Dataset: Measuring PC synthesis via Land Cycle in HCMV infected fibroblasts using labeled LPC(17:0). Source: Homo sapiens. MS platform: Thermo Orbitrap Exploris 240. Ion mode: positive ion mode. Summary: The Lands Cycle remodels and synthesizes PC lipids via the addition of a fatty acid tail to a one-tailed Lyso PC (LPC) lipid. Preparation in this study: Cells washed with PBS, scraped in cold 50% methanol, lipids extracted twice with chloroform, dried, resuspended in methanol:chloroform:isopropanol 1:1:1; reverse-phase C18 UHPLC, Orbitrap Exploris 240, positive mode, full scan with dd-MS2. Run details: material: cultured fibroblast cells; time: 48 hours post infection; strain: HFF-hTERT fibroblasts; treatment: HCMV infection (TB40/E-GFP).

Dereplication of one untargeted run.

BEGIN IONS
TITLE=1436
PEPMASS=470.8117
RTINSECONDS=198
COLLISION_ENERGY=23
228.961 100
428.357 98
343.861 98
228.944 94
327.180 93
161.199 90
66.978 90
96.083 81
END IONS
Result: Unknown.

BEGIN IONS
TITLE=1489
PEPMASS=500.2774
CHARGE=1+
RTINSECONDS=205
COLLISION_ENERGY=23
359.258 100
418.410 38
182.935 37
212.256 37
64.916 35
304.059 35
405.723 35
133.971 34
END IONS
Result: lysophosphatidylethanolamine; LPE 20:5; C25H42NO7P; [M+H]+.
Peak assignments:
  304.059 C11H15NO7P+
  359.258 C23H35O3+

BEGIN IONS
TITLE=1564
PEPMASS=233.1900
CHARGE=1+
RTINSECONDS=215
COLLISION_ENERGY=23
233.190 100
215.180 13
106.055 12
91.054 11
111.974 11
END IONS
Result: The ion is C16H25O+.
Candidates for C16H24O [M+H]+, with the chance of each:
  4-tert-butyl-1-phenylcyclohexan-1-ol, CC(C)(C)C1CCC(O)(c2ccccc2)CC1, p=0.09
  10-phenyldecanal, O=CCCCCCCCCCc1ccccc1, p=0.04
  not listed, p=0.87
Peak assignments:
  91.054 C7H7+
  215.180 C16H23+ loss of H2O
  233.190 C16H25O+ (precursor)

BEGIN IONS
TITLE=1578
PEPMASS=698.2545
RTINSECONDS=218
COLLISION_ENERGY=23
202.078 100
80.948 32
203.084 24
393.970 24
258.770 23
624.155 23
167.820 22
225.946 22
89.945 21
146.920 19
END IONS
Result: Not annotated.

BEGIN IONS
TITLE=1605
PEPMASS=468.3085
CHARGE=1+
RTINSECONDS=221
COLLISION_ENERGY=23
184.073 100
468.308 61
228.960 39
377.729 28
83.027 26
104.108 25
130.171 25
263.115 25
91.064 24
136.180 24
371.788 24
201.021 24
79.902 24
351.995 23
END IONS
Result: Level 3: LPC 14:0 | C22H46NO7P | [M+H]+.
Peak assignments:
  104.108 C5H14NO+
  184.073 C5H15NO4P+
  468.308 C22H47NO7P+ (precursor)

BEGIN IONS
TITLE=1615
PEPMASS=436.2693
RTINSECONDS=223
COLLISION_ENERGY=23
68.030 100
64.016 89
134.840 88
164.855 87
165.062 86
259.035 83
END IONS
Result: Unknown.

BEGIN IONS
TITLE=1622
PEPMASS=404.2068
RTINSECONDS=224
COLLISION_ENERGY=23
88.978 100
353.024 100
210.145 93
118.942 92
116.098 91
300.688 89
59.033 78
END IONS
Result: Unassigned.

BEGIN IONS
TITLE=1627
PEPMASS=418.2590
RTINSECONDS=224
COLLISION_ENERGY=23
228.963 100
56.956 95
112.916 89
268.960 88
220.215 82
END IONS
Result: Unknown.

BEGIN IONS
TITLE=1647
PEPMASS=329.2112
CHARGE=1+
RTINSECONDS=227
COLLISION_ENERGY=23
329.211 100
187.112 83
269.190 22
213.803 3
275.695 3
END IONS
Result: The ion is C21H29O3+.
Candidates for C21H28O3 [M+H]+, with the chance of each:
  CC(=O)OCC=Cc1ccc(OCC=C(C)CCC=C(C)C)cc1, p=0.09
  CCc1c(C)ccc2c1C(=O)CC1C(C)(CC(=O)O)CCCC21C, p=0.05
  not listed, p=0.86
Peak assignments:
  187.112 C13H15O+
  269.190 C19H25O+ loss of C2H4O2
  329.211 C21H29O3+ (precursor)

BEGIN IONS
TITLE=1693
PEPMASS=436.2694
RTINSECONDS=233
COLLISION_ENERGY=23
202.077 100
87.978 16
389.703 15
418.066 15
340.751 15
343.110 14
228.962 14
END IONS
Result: Unknown.

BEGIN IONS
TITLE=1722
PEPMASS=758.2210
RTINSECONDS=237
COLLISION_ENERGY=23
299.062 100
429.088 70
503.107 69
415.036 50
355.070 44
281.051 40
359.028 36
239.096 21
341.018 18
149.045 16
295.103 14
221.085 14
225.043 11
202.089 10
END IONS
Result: Unknown.

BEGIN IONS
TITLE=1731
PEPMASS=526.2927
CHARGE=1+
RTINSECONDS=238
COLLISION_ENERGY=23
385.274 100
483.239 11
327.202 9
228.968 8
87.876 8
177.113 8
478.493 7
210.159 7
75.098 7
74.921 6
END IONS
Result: [M+H]+ of LPE 22:6, C27H44NO7P (rule-based lipid annotation). Double-bond position and branching are not determined.
Peak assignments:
  385.274 C25H37O3+
  483.239 C24H38NO7P+•

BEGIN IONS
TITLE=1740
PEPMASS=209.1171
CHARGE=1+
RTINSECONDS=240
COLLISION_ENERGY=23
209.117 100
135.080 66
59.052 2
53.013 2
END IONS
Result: The ion is C12H17O3+.
Peak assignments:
  135.080 C9H11O+ loss of C3H6O2
  209.117 C12H17O3+ (precursor)

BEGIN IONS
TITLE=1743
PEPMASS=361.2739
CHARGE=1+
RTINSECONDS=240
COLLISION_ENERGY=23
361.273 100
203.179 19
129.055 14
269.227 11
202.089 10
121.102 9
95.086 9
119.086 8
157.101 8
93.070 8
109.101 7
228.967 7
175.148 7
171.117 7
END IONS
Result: The ion is C23H37O3+.
Candidates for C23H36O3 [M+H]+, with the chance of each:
  O-Arachidonoyl Glycidol, CCCCCC=CCC=CCC=CCC=CCCCC(=O)OCC1CO1, p=0.04
  Drostanolone propionate, CCC(=O)OC1CCC2C3CCC4CC(=O)C(C)CC4(C)C3CCC12C, p=0.03
  not listed, p=0.93
Peak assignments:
  93.070 C7H9+
  95.086 C7H11+
  109.101 C8H13+
  119.086 C9H11+
  121.102 C9H13+
  129.055 C6H9O3+
  157.101 C12H13+
  171.117 C13H15+
  175.148 C13H19+
  203.179 C15H23+
  269.227 C20H29+ loss of C3H8O3
  361.273 C23H37O3+ (precursor)

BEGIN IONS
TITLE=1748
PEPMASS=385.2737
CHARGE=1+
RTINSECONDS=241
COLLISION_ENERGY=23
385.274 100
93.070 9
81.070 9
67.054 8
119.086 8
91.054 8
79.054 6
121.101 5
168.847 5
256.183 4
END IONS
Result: Ion formula probably C25H37O3+. Possibly formed in the source.
Peak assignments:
  67.054 C5H7+
  79.054 C6H7+
  81.070 C6H9+
  91.054 C7H7+
  93.070 C7H9+
  119.086 C9H11+
  121.101 C9H13+
  256.183 C18H24O+•
  385.274 C25H37O3+ (precursor)

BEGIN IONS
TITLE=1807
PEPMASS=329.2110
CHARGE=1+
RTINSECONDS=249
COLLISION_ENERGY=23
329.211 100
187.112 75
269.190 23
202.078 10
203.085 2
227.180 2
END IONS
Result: Likely formula C21H28O3 ([M+H]+, ion C21H29O3+). Likely class: Prenol lipids.
Candidates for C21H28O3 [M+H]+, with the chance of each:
  methyl 7-oxodehydroabietate, COC(=O)C1(C)CCCC2(C)c3ccc(C(C)C)cc3C(=O)CC12, p=0.49
  COC(=O)C1(C)CCCC2(C)c3cc(O)c(C(C)C)cc3C=CC12, p=0.14
  C=C(C)c1cc(O)cc2c1CCC1C(C)(C(=O)OC)CCCC21C, p=0.06
  not listed, p=0.31
Peak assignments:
  187.112 C13H15O+
  269.190 C19H25O+ loss of C2H4O2
  329.211 C21H29O3+ (precursor)

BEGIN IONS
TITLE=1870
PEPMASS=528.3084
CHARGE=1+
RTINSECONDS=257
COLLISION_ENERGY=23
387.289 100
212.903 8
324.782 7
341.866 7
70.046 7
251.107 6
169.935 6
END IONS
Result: LPE 22:5, C27H46NO7P, [M+H]+; lysophosphatidylethanolamine by its class-specific fragments. Double-bond position and branching are not determined.
Peak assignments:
  251.107 C17H15O2+
  387.289 C25H39O3+

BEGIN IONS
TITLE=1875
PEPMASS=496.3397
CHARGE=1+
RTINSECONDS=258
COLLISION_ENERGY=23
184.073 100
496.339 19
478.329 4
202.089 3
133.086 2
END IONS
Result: The ion is C24H51NO7P+. Likely class: Glycerophospholipids.
Peak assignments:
  184.073 C5H15NO4P+
  496.339 C24H51NO7P+ (precursor)

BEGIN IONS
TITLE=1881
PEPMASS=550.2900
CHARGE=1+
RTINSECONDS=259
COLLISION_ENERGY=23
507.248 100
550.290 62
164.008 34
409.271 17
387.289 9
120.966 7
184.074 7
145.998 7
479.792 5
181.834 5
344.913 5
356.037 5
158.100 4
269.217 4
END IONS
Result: The ion is C27H46NNaO7P+. Likely class: Glycerophospholipids.
Peak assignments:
  145.998 C2H6NNaO3P+
  164.008 C2H8NNaO4P+
  387.289 C25H39O3+
  507.248 C25H41NaO7P+ loss of C2H5N
  550.290 C27H46NNaO7P+ (precursor)

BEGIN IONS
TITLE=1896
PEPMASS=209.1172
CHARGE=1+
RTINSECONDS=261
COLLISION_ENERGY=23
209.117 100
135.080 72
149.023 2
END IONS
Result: The ion is C12H17O3+.
Peak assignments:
  135.080 C9H11O+ loss of C3H6O2
  209.117 C12H17O3+ (precursor)

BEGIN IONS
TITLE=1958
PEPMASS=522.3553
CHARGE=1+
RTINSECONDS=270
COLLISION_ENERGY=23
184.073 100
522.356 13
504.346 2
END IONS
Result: The ion is C26H53NO7P+.
Peak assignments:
  184.073 C5H15NO4P+
  522.356 C26H53NO7P+ (precursor)

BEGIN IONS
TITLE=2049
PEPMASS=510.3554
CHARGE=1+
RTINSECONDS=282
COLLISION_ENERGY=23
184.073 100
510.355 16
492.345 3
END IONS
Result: The ion is C25H53NO7P+. Likely class: Glycerophospholipids.
Peak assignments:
  184.073 C5H15NO4P+
  510.355 C25H53NO7P+ (precursor)

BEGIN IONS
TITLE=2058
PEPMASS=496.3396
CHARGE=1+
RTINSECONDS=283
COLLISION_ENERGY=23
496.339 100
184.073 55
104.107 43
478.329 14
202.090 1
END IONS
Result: LPC 16:0, C24H50NO7P, [M+H]+; lysophosphatidylcholine by its class-specific fragments. Branching and the place of the chain on the backbone are not determined.
Peak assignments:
  104.107 C5H14NO+
  184.073 C5H15NO4P+
  478.329 C24H49NO6P+ loss of H2O
  496.339 C24H51NO7P+ (precursor)

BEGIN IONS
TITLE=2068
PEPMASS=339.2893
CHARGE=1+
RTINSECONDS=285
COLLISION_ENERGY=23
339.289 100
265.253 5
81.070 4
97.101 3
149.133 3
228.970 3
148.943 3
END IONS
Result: The ion is C21H39O3+. Possibly formed in the source.
Peak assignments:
  81.070 C6H9+
  97.101 C7H13+
  149.133 C11H17+
  265.253 C18H33O+ loss of C3H6O2
  339.289 C21H39O3+ (precursor)

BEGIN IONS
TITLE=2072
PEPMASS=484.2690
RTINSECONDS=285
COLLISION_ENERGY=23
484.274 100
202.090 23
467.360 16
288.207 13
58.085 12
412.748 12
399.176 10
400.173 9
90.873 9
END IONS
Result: Unknown.

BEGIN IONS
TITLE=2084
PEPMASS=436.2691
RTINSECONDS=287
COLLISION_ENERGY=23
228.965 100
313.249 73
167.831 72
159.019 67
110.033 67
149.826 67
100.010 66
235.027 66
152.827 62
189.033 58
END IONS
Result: Not annotated.

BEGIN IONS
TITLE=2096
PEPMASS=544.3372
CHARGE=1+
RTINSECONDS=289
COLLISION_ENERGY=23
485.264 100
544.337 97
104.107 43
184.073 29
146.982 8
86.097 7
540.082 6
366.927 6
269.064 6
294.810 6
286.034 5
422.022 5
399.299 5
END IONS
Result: Likely formula C26H52NO7P ([M+Na]+, ion C26H52NNaO7P+). Likely class: Glycerophospholipids.
Peak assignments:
  86.097 C5H12N+
  104.107 C5H14NO+
  146.982 C2H5NaO4P+
  399.299 C21H45NaO3P+
  485.264 C23H43NaO7P+ loss of C3H9N
  544.337 C26H52NNaO7P+ (precursor)

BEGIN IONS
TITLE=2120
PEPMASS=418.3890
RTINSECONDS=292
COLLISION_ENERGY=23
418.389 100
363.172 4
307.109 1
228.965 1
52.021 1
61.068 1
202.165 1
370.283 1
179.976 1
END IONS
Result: Not annotated.

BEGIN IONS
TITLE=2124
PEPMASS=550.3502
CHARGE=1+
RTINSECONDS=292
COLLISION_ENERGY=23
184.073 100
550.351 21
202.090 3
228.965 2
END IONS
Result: The ion is C27H53NO8P+. Likely class: Glycerophospholipids.
Candidates, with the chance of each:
  CCCCCCCCC=CCCCCCCCC(=O)OCC(COP(=O)(O)OCC[N+](C)(C)C)OC=O as [M+H]+, p=0.10
  CCCCCCCCC=CCCCCCCCC(=O)OC(COC=O)COP(=O)(O)OCC[N+](C)(C)C as [M]+, p=0.07
  not listed, p=0.83
Peak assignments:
  184.073 C5H15NO4P+
  550.351 C27H53NO8P+ (precursor)

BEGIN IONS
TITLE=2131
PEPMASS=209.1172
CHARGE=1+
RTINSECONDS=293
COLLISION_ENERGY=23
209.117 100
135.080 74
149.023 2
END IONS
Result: The ion is C12H17O3+.
Candidates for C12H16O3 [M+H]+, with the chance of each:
  ethyl 2-(4-methoxyphenyl)propanoate, CCOC(=O)C(C)c1ccc(OC)cc1, p=0.15
  not listed, p=0.85
Peak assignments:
  135.080 C9H11O+ loss of C3H6O2
  209.117 C12H17O3+ (precursor)

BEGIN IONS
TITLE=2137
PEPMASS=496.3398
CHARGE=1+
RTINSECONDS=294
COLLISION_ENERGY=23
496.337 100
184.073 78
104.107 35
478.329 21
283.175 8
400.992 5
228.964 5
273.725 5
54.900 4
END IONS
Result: Lipid: LPC 16:0 (C24H50NO7P, [M+H]+).
Peak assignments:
  104.107 C5H14NO+
  184.073 C5H15NO4P+
  478.329 C24H49NO6P+ loss of H2O
  496.337 C24H51NO7P+ (precursor)

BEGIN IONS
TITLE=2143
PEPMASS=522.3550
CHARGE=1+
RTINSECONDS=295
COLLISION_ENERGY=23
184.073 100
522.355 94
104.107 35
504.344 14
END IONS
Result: Fragments are those of a lysophosphatidylcholine. Mass fits LPC 18:1, C26H52NO7P, as [M+H]+.
Peak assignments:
  104.107 C5H14NO+
  184.073 C5H15NO4P+
  504.344 C26H51NO6P+ loss of H2O
  522.355 C26H53NO7P+ (precursor)

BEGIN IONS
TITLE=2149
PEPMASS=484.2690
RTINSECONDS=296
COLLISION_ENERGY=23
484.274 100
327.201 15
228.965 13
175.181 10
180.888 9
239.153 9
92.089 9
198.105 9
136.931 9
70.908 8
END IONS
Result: Unassigned.
